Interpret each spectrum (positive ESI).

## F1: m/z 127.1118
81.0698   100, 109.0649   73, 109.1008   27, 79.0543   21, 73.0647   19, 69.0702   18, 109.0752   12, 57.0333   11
Ion formula C8H15O+; adduct and structure open. Possibly formed in the source. (p = 1.00). RT = 21.7 min Collision energy 40.

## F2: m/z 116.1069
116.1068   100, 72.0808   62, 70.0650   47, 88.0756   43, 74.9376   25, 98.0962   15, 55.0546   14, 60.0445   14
Ion formula C6H14NO+; adduct and structure open. (p = 1.00). RT = 21.7 min Collision energy 40.

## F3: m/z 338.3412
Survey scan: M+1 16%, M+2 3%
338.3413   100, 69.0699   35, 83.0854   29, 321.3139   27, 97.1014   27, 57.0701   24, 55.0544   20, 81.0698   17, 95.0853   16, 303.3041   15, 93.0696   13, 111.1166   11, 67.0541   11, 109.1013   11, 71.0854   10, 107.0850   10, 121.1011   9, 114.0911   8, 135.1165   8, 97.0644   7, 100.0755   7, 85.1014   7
Lipid FA 22:1 amide (C22H43NO, [M+H]+), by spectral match. Class: fatty acid amide. RT = 21.8 min Collision energy 40.

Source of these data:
MS platform: Thermo Q Exactive HF-X Orbitrap
Run type: pooled QC
Method: data-dependent MS/MS, positive mode
Run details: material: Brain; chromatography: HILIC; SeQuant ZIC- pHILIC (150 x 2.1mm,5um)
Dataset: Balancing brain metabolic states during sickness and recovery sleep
